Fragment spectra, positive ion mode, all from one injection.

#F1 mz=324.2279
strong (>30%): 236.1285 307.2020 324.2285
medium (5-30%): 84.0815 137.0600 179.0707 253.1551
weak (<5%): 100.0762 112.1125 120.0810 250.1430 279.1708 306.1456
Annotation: C17H30N3O3+; most likely C17H29N3O3 as [M+H]+. No structure assigned. Confidence 0.91. Elutes at 0.9 min.
Assigned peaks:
- 84.0815: C5H10N+
- 137.0600: C8H9O2+
- 179.0707: C10H11O3+
- 236.1285: C13H18NO3+ (C4H12N2 lost)
- 253.1551: C13H21N2O3+ (C4H9N lost)
- 307.2020: C17H27N2O3+ (NH3 lost)
- 324.2285: C17H30N3O3+ precursor
Candidates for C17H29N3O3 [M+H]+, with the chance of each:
- COc1cc(CCC(=O)NCCCNCCCCN)ccc1O (in silico) 0.07
- COc1ccc(CCC(=O)NCCCNCCCCN)cc1O (in silico) 0.04
- COc1cc(CCC(=O)NCCCCNCCCN)ccc1O (in silico) 0.03
- something else 0.86

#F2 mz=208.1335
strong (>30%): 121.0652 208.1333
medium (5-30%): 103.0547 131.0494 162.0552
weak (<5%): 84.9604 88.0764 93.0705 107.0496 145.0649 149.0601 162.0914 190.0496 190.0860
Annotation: The ion is C12H18NO2+. Confidence 1.00. Elutes at 1.0 min.
Assigned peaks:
- 103.0547: C8H7+
- 121.0652: C8H9O+ (C4H9NO lost)
- 131.0494: C9H7O+ (C3H11NO lost)
- 162.0914: C10H12NO+ (C2H6O lost)
- 208.1333: C12H18NO2+ precursor

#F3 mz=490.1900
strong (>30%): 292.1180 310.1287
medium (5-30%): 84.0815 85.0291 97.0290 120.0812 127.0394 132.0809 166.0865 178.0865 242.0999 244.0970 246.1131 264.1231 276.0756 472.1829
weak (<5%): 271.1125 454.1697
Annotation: C21H32NO12+; most likely C21H31NO12 as [M+H]+. No structure assigned. Likely class: Carboxylic acids and derivatives. Confidence 0.95. Elutes at 1.1 min.
Assigned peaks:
- 84.0815: C5H10N+
- 85.0291: C4H5O2+
- 97.0290: C5H5O2+
- 120.0812: C8H10N+
- 127.0394: C6H7O3+
- 132.0809: C9H10N+
- 166.0865: C9H12NO2+
- 178.0865: C10H12NO2+
- 244.0970: C14H14NO3+
- 246.1131: C14H16NO3+
- 264.1231: C14H18NO4+
- 292.1180: C15H18NO5+
- 310.1287: C15H20NO6+
- 454.1697: C21H28NO10+ (2 H2O lost)
- 472.1829: C21H30NO11+ (H2O lost)
Candidates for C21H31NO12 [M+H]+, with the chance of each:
- O=C(O)C(Cc1ccccc1)NCC1(O)OCC(O)C(OC2OC(CO)C(O)C(O)C2O)C1O 0.24
- O=C(O)C(Cc1ccccc1)NCC1(O)OC(CO)C(OC2OC(CO)C(O)C(O)C2O)C1O (in silico) 0.06
- something else 0.70

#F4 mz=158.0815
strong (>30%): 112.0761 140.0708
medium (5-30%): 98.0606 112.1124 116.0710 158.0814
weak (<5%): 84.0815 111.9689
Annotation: C7H12NO3+; most likely C7H11NO3 as [M+H]+. No structure assigned. Confidence 0.95. Elutes at 1.1 min.
Assigned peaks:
- 98.0606: C5H8NO+ (C2H4O2 lost)
- 112.0761: C6H10NO+ (CH2O2 lost)
- 116.0710: C5H10NO2+ (C2H2O lost)
- 140.0708: C7H10NO2+ (H2O lost)
- 158.0814: C7H12NO3+ precursor
Candidates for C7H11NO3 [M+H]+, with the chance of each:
- N-acetylproline, CC(=O)N1CCCC1C(=O)O 0.35
- something else 0.65

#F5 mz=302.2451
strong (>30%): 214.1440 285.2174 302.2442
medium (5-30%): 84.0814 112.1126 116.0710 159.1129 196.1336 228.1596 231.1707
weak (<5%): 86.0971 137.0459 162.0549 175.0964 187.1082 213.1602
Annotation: C15H32N3O3+; most likely C15H31N3O3 as [M+H]+. No structure assigned. Confidence 0.97. Elutes at 1.1 min.
Assigned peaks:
- 84.0814: C5H10N+
- 86.0971: C5H12N+
- 112.1126: C7H14N+
- 116.0710: C5H10NO2+
- 159.1129: C7H15N2O2+
- 214.1440: C11H20NO3+ (C4H12N2 lost)
- 228.1596: C12H22NO3+ (C3H10N2 lost)
- 231.1707: C11H23N2O3+ (C4H9N lost)
- 285.2174: C15H29N2O3+ (NH3 lost)
- 302.2442: C15H32N3O3+ precursor
Candidates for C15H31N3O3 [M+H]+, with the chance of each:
- NCCCCNCCCNC(=O)CCCCCCC(=O)O (in silico) 0.07
- NCCCNCCCCNC(=O)CCCCCCC(=O)O (in silico) 0.05
- something else 0.88

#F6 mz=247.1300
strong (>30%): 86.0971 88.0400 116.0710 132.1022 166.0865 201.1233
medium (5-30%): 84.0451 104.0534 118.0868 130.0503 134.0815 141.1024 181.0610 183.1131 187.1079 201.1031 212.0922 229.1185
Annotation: Formula C10H18N2O5, ion [M+H]+. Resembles aspartylleucine (C(N)(CC(=O)O)C(=O)NC(CC(C)C)C(=O)O) but not peak for peak; possibly an isomer. Belongs to Carboxylic acids and derivatives. Elutes at 1.1 min.
Assigned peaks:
- 84.0451: C4H6NO+
- 86.0971: C5H12N+
- 88.0400: C3H6NO2+
- 116.0710: C5H10NO2+
- 132.1022: C6H14NO2+
- 141.1024: C7H13N2O+
- 166.0865: C9H12NO2+ (CH7NO3 lost)
- 183.1131: C9H15N2O2+ (CH2O2 + H2O lost)
- 187.1079: C8H15N2O3+ (C2H4O2 lost)
- 201.1233: C9H17N2O3+ (CH2O2 lost)
- 212.0922: C10H14NO4+ (H2O + NH3 lost)
- 229.1185: C10H17N2O4+ (H2O lost)

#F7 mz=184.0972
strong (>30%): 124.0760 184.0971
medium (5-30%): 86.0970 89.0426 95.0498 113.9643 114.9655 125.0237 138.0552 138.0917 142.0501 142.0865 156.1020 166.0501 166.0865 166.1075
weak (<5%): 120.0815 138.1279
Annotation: The ion is C9H14NO3+. Confidence 1.00. Elutes at 1.2 min.
Assigned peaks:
- 86.0970: C5H12N+ (C4H2O3 lost)
- 95.0498: C6H7O+ (C3H7NO2 lost)
- 120.0815: C8H10N+ (CH2O2 + H2O lost)
- 124.0760: C7H10NO+ (C2H4O2 lost)
- 125.0237: C6H5O3+ (C3H9N lost)
- 138.0552: C7H8NO2+ (C2H6O lost)
- 138.0917: C8H12NO+ (CH2O2 lost)
- 142.0501: C6H8NO3+ (C3H6 lost)
- 142.0865: C7H12NO2+ (C2H2O lost)
- 156.1020: C8H14NO2+ (CO lost)
- 166.0865: C9H12NO2+ (H2O lost)
- 184.0971: C9H14NO3+ precursor

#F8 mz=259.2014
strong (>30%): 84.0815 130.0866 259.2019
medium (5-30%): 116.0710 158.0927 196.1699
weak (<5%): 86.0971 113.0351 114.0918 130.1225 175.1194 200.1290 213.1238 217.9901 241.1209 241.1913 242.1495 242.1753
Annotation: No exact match. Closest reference: Lys-C4:0, CCCC(=O)NC(CCCCN)C(=O)O ([M+H]+ 217.1547), shifted by +42.0470 (+C3H6). That gives C13H26N2O3 ([M+H]+). The link is tentative. Elutes at 1.4 min.
Assigned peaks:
- 84.0815: C5H10N+
- 114.0918: C6H12NO+
- 116.0710: C5H10NO2+
- 130.0866: C6H12NO2+
- 130.1225: C7H16NO+
- 196.1699: C12H22NO+ (CH5NO2 lost)
- 200.1290: C10H18NO3+ (C3H9N lost)
- 241.1913: C13H25N2O2+ (H2O lost)
- 242.1753: C13H24NO3+ (NH3 lost)
- 259.2019: C13H27N2O3+ precursor

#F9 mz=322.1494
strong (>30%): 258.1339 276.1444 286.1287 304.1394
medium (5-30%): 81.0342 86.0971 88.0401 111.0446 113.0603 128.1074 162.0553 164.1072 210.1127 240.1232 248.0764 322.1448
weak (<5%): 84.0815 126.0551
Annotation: C13H24NO8+; most likely C13H23NO8 as [M+H]+. No structure assigned. Likely class: Carboxylic acids and derivatives. Confidence 0.99. Elutes at 1.5 min.
Assigned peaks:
- 81.0342: C5H5O+
- 84.0815: C5H10N+
- 86.0971: C5H12N+
- 88.0401: C3H6NO2+
- 111.0446: C6H7O2+
- 113.0603: C6H9O2+
- 126.0551: C6H8NO2+
- 128.1074: C7H14NO+
- 162.0553: C9H8NO2+
- 164.1072: C10H14NO+
- 210.1127: C11H16NO3+
- 240.1232: C12H18NO4+ (CH6O4 lost)
- 248.0764: C9H14NO7+ (C4H10O lost)
- 258.1339: C12H20NO5+ (CH2O2 + H2O lost)
- 276.1444: C12H22NO6+ (CH2O2 lost)
- 286.1287: C13H20NO6+ (2 H2O lost)
- 304.1394: C13H22NO7+ (H2O lost)

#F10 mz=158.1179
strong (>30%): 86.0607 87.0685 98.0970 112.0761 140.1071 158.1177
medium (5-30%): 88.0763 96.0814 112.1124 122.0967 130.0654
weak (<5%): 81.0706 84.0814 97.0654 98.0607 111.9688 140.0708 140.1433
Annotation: C8H16NO2+; most likely C8H15NO2 as [M+H]+. No structure assigned. Confidence 0.73. Elutes at 1.5 min.
Assigned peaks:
- 84.0814: C5H10N+ (C3H6O2 lost)
- 86.0607: C4H8NO+ (C4H8O lost)
- 88.0763: C4H10NO+ (C4H6O lost)
- 96.0814: C6H10N+ (C2H6O2 lost)
- 98.0607: C5H8NO+ (C3H8O lost)
- 98.0970: C6H12N+ (C2H4O2 lost)
- 112.0761: C6H10NO+ (C2H6O lost)
- 112.1124: C7H14N+ (CH2O2 lost)
- 122.0967: C8H12N+ (2 H2O lost)
- 140.1071: C8H14NO+ (H2O lost)
- 158.1177: C8H16NO2+ precursor

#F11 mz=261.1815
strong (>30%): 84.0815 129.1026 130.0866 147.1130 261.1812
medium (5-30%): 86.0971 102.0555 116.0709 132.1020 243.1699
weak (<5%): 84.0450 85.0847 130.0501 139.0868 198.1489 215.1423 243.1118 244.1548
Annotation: Level 3: related to the [M+H]+ ion of Lys-C4:0, CCCC(=O)NC(CCCCN)C(=O)O, with +C2H4O (+44.0262 Da). That gives C12H24N2O4 ([M+H]+). The link is tentative. Elutes at 1.5 min.
Assigned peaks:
- 84.0815: C5H10N+
- 86.0971: C5H12N+
- 116.0709: C5H10NO2+
- 129.1026: C6H13N2O+
- 130.0866: C6H12NO2+
- 132.1020: C6H14NO2+
- 147.1130: C6H15N2O2+
- 198.1489: C11H20NO2+ (CH5NO2 lost)
- 243.1699: C12H23N2O3+ (H2O lost)
- 244.1548: C12H22NO4+ (NH3 lost)
- 261.1812: C12H25N2O4+ precursor

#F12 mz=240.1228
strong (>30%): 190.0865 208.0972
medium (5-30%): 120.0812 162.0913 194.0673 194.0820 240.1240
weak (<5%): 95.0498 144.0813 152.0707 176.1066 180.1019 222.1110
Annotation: C12H18NO4+; most likely C12H17NO4 as [M+H]+. No structure assigned. Confidence 0.96. Elutes at 1.7 min.
Assigned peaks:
- 95.0498: C6H7O+
- 120.0812: C8H10N+
- 162.0913: C10H12NO+ (C2H6O3 lost)
- 180.1019: C10H14NO2+ (C2H4O2 lost)
- 190.0865: C11H12NO2+ (CH6O2 lost)
- 194.0820: C10H12NO3+ (C2H6O lost)
- 208.0972: C11H14NO3+ (CH4O lost)
- 240.1240: C12H18NO4+ precursor

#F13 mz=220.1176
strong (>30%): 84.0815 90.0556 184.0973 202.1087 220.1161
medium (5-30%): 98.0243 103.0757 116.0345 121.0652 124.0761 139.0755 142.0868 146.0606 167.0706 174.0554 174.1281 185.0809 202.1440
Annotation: The ion is C9H18NO5+. Confidence 1.00. Elutes at 1.7 min.
Assigned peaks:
- 84.0815: C5H10N+
- 90.0556: C3H8NO2+
- 98.0243: C4H4NO2+
- 103.0757: C5H11O2+
- 116.0345: C4H6NO3+
- 121.0652: C8H9O+ (CH9NO4 lost)
- 124.0761: C7H10NO+ (C2H8O4 lost)
- 139.0755: C8H11O2+ (CH7NO3 lost)
- 142.0868: C7H12NO2+ (C2H6O3 lost)
- 167.0706: C9H11O3+ (2 H2O + NH3 lost)
- 184.0973: C9H14NO3+ (2 H2O lost)
- 185.0809: C9H13O4+ (H2O + NH3 lost)
- 202.1087: C9H16NO4+ (H2O lost)
- 220.1161: C9H18NO5+ precursor

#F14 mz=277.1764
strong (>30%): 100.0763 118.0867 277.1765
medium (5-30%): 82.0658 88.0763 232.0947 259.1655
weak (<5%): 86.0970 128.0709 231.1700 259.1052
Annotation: C12H25N2O5+; most likely C12H24N2O5 as [M+H]+. No structure assigned. Likely class: Carboxylic acids and derivatives. Confidence 0.99. Elutes at 1.7 min.
Assigned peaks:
- 82.0658: C5H8N+
- 88.0763: C4H10NO+
- 100.0763: C5H10NO+
- 118.0867: C5H12NO2+
- 259.1655: C12H23N2O4+ (H2O lost)
- 277.1765: C12H25N2O5+ precursor

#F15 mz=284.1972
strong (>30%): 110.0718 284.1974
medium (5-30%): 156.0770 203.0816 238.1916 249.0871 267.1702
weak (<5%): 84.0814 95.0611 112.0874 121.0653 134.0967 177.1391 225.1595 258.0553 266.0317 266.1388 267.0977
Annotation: C14H26N3O3+; most likely C14H25N3O3 as [M+H]+. No structure assigned. Likely class: Carboxylic acids and derivatives. Confidence 0.86. Elutes at 1.8 min.
Assigned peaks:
- 84.0814: C5H10N+
- 95.0611: C5H7N2+
- 110.0718: C5H8N3+
- 112.0874: C5H10N3+
- 121.0653: C8H9O+
- 134.0967: C9H12N+
- 156.0770: C6H10N3O2+
- 177.1391: C11H17N2+
- 225.1595: C12H21N2O2+ (C2H5NO lost)
- 238.1916: C13H24N3O+ (CH2O2 lost)
- 267.1702: C14H23N2O3+ (NH3 lost)
- 284.1974: C14H26N3O3+ precursor

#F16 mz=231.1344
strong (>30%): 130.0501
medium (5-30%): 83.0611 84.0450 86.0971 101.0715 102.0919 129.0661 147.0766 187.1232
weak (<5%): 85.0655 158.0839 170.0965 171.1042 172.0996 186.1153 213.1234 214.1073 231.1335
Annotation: C10H19N2O4+; most likely C10H18N2O4 as [M+H]+. No structure assigned. Likely class: Carboxylic acids and derivatives. Confidence 0.98. Elutes at 2.0 min.
Assigned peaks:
- 83.0611: C4H7N2+
- 84.0450: C4H6NO+
- 85.0655: C5H9O+
- 86.0971: C5H12N+
- 101.0715: C4H9N2O+
- 102.0919: C5H12NO+
- 129.0661: C5H9N2O2+
- 130.0501: C5H8NO3+
- 147.0766: C5H11N2O3+ (C5H8O lost)
- 231.1335: C10H19N2O4+ precursor
Candidates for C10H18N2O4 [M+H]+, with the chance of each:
- valerylglutamine, CCCCC(=O)NC(CCC(N)=O)C(=O)O 0.29
- isovalerylglutamine, CC(C)CC(=O)NC(CCC(N)=O)C(=O)O 0.10
- something else 0.61

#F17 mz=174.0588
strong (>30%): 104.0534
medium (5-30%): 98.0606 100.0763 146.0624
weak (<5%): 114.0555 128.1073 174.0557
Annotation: The ion is C7H12NO2S+. Likely class: Carboxylic acids and derivatives. Confidence 0.94. Elutes at 2.1 min.
Assigned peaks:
- 98.0606: C5H8NO+ (C2H4OS lost)
- 100.0763: C5H10NO+ (C2H2OS lost)
- 104.0534: C4H10NS+ (C3H2O2 lost)

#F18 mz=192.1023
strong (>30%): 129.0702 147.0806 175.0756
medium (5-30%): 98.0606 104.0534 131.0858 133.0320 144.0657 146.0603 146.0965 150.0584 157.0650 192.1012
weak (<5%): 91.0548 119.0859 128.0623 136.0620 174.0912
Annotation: The ion is C11H14NO2+. Confidence 0.98. Elutes at 2.2 min.
Assigned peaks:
- 91.0548: C7H7+
- 98.0606: C5H8NO+ (C6H6O lost)
- 129.0702: C10H9+ (CH5NO2 lost)
- 131.0858: C10H11+ (CH3NO2 lost)
- 146.0603: C9H8NO+ (C2H6O lost)
- 146.0965: C10H12N+ (CH2O2 lost)
- 147.0806: C10H11O+ (CH3NO lost)
- 157.0650: C11H9O+ (H2O + NH3 lost)
- 175.0756: C11H11O2+ (NH3 lost)
- 192.1012: C11H14NO2+ precursor

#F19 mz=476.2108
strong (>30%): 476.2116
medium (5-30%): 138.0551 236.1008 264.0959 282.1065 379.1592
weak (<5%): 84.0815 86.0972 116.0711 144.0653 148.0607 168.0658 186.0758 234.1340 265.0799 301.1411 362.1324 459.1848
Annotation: C20H31N5NaO7+; most likely C20H31N5O7 as [M+Na]+. No structure assigned. Likely class: Polypeptides. Confidence 1.00. Elutes at 2.5 min.
Assigned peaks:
- 84.0815: C5H10N+
- 86.0972: C5H12N+
- 116.0711: C5H10NO2+
- 138.0551: C7H8NO2+
- 144.0653: C6H10NO3+
- 168.0658: C8H10NO3+
- 236.1008: C9H15N3NaO3+
- 362.1324: C15H21N3NaO6+
- 379.1592: C15H24N4NaO6+ (C5H7NO lost)
- 459.1848: C20H28N4NaO7+ (NH3 lost)
- 476.2116: C20H31N5NaO7+ precursor

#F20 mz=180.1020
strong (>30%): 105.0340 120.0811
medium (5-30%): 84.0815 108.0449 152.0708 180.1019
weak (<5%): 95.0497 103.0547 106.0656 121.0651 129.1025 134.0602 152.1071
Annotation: C10H14NO2+; most likely C10H13NO2 as [M+H]+. No structure assigned. Confidence 0.98. Elutes at 2.6 min.
Assigned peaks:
- 84.0815: C5H10N+ (C5H4O2 lost)
- 105.0340: C7H5O+ (C3H9NO lost)
- 108.0449: C6H6NO+ (C4H8O lost)
- 120.0811: C8H10N+ (C2H4O2 lost)
- 121.0651: C8H9O+ (C2H5NO lost)
- 152.0708: C8H10NO2+ (C2H4 lost)
- 152.1071: C9H14NO+ (CO lost)
- 180.1019: C10H14NO2+ precursor
Candidates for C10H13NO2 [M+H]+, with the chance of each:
- Methyl l-phenylalaninate, COC(=O)C(N)Cc1ccccc1 0.28
- something else 0.72

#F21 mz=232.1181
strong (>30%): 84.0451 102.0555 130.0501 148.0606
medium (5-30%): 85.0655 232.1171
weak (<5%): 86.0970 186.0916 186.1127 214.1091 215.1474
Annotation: C10H18NO5+; most likely C10H17NO5 as [M+H]+. No structure assigned. Likely class: Carboxylic acids and derivatives. Confidence 0.98. Elutes at 2.6 min.
Assigned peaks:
- 84.0451: C4H6NO+
- 85.0655: C5H9O+
- 102.0555: C4H8NO2+
- 130.0501: C5H8NO3+
- 148.0606: C5H10NO4+ (C5H8O lost)
- 232.1171: C10H18NO5+ precursor
Candidates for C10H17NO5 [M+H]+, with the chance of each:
- CC(C)CC(=O)NC(CCC(=O)O)C(=O)O 0.32
- Glu-C5:0, CCCCC(=O)NC(CCC(=O)O)C(=O)O (in silico) 0.03
- something else 0.65

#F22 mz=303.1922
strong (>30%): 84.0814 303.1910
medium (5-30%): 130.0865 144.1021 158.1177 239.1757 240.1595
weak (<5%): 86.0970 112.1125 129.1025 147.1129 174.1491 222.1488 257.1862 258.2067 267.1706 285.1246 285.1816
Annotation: C14H27N2O5+; most likely C14H26N2O5 as [M+H]+. No structure assigned. Likely class: Carboxylic acids and derivatives. Confidence 0.97. Elutes at 2.7 min.
Assigned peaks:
- 84.0814: C5H10N+
- 86.0970: C5H12N+
- 130.0865: C6H12NO2+
- 144.1021: C7H14NO2+
- 158.1177: C8H16NO2+
- 239.1757: C13H23N2O2+ (CH2O2 + H2O lost)
- 240.1595: C13H22NO3+ (CH5NO2 lost)
- 303.1910: C14H27N2O5+ precursor
Candidates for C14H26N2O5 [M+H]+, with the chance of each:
- 8-[[(5S)-5-amino-5-carboxypentyl]amino]-8-oxooctanoic acid, NC(CCCCNC(=O)CCCCCCC(=O)O)C(=O)O (in silico) 0.07
- 8-[[(1S)-5-amino-1-carboxypentyl]amino]-8-oxooctanoic acid, NCCCCC(NC(=O)CCCCCCC(=O)O)C(=O)O (in silico) 0.06
- something else 0.87

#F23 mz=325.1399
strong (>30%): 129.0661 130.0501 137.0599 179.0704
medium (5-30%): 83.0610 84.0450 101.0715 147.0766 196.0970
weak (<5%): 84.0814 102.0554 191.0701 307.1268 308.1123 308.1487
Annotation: C15H21N2O6+; most likely C15H20N2O6 as [M+H]+. No structure assigned. Likely class: Carboxylic acids and derivatives. Confidence 0.99. Elutes at 2.7 min.
Assigned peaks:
- 83.0610: C4H7N2+
- 84.0450: C4H6NO+
- 101.0715: C4H9N2O+
- 129.0661: C5H9N2O2+
- 130.0501: C5H8NO3+
- 137.0599: C8H9O2+
- 147.0766: C5H11N2O3+
- 179.0704: C10H11O3+
- 196.0970: C10H14NO3+

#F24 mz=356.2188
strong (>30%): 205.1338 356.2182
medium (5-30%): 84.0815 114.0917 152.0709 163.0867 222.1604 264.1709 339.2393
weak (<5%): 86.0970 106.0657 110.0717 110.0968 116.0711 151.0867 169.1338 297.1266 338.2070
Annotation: Ion formula probably C17H30N3O5+. Confidence 0.86. Elutes at 2.8 min.
Assigned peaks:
- 84.0815: C5H10N+
- 86.0970: C5H12N+
- 106.0657: C7H8N+
- 110.0717: C5H8N3+
- 110.0968: C7H12N+
- 114.0917: C6H12NO+
- 116.0711: C5H10NO2+
- 151.0867: C8H11N2O+
- 152.0709: C8H10NO2+
- 163.0867: C9H11N2O+
- 169.1338: C9H17N2O+
- 205.1338: C12H17N2O+
- 222.1604: C12H20N3O+
- 264.1709: C14H22N3O2+ (C3H8O3 lost)
- 338.2070: C17H28N3O4+ (H2O lost)
- 356.2182: C17H30N3O5+ precursor

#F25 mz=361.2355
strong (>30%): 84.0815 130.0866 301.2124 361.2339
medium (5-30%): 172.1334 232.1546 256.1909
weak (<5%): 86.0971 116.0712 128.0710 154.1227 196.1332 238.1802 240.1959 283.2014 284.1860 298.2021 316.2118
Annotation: C17H33N2O6+; most likely C17H32N2O6 as [M+H]+. No structure assigned. Likely class: Carboxylic acids and derivatives. Confidence 0.92. Elutes at 2.9 min.
Assigned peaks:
- 84.0815: C5H10N+
- 86.0971: C5H12N+
- 116.0712: C5H10NO2+
- 130.0866: C6H12NO2+
- 154.1227: C9H16NO+
- 172.1334: C9H18NO2+
- 232.1546: C11H22NO4+
- 238.1802: C14H24NO2+
- 240.1959: C14H26NO2+
- 256.1909: C14H26NO3+
- 284.1860: C15H26NO4+ (C2H7NO2 lost)
- 298.2021: C16H28NO4+ (CH5NO2 lost)
- 301.2124: C15H29N2O4+ (C2H4O2 lost)
- 316.2118: C16H30NO5+ (CH3NO lost)
- 361.2339: C17H33N2O6+ precursor

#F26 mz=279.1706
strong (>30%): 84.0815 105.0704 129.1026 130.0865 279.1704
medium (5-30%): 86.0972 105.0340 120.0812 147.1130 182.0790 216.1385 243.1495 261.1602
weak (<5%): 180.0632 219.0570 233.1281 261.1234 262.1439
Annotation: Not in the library, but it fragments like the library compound (NCCCCC(NC(=O)Cc1ccccc1)C(=O)O) offset by +14.0157 = +CH2. Ion C15H23N2O3+, neutral C15H22N2O3. Reads as one more CH2 (methylated form or homolog). The link is tentative. Elutes at 2.9 min.
Assigned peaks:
- 84.0815: C5H10N+
- 105.0704: C8H9+
- 129.1026: C6H13N2O+
- 130.0865: C6H12NO2+
- 147.1130: C6H15N2O2+
- 216.1385: C14H18NO+ (CH5NO2 lost)
- 243.1495: C15H19N2O+ (2 H2O lost)
- 261.1602: C15H21N2O2+ (H2O lost)
- 262.1439: C15H20NO3+ (NH3 lost)
- 279.1704: C15H23N2O3+ precursor

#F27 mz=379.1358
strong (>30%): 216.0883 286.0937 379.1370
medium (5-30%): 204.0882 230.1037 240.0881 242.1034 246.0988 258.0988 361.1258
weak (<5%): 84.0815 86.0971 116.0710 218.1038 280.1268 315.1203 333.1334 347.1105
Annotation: C15H19N6O6+; most likely C15H18N6O6 as [M+H]+. No structure assigned. Confidence 0.91. Elutes at 2.9 min.
Assigned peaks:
- 286.0937: C13H12N5O3+ (C2H7NO3 lost)
- 347.1105: C14H15N6O5+ (CH4O lost)
- 361.1258: C15H17N6O5+ (H2O lost)
- 379.1370: C15H19N6O6+ precursor
Candidates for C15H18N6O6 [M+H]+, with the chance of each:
- COC(=O)NC(C(=O)O)C(O)Cc1c(C)nc2n(C)c3nc[nH]c3c(=O)n12 (in silico) 0.22
- something else 0.78

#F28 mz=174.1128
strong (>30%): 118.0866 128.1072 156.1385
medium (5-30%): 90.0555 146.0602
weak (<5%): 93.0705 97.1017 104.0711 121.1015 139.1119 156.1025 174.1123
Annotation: C8H16NO3+; most likely C8H15NO3 as [M+H]+. No structure assigned. Likely class: Carboxylic acids and derivatives. Confidence 0.95. Elutes at 2.9 min.
Assigned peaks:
- 90.0555: C3H8NO2+ (C5H8O lost)
- 118.0866: C5H12NO2+ (C3H4O lost)
- 128.1072: C7H14NO+ (CH2O2 lost)
- 156.1025: C8H14NO2+ (H2O lost)
- 174.1123: C8H16NO3+ precursor
Candidates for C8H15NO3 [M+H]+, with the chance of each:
- 3-methyl-2-(propanoylamino)butanoic acid, CCC(=O)NC(C(=O)O)C(C)C 0.09
- 2-(propanoylamino)pentanoic acid, CCCC(NC(=O)CC)C(=O)O 0.04
- something else 0.87

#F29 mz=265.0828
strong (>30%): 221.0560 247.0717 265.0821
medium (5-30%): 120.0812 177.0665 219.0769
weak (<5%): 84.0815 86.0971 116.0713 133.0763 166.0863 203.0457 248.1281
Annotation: Ion formula probably C12H13N2O5+. Confidence 0.64. Elutes at 3.0 min.
Assigned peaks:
- 120.0812: C8H10N+
- 177.0665: C9H9N2O2+ (C3H4O3 lost)
- 203.0457: C10H7N2O3+ (C2H6O2 lost)
- 219.0769: C11H11N2O3+ (CH2O2 lost)
- 221.0560: C10H9N2O4+ (C2H4O lost)
- 247.0717: C12H11N2O4+ (H2O lost)
- 265.0821: C12H13N2O5+ precursor

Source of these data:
Organism or sample type: Mus musculus
Mass spectrometer: Q Exactive
Preparation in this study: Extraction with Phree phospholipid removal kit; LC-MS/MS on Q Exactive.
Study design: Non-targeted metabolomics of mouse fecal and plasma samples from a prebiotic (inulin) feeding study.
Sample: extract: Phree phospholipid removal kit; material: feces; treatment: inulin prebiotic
Data set: Plasma and Fecal Samples
Tags: metabolomics, plasma
Repository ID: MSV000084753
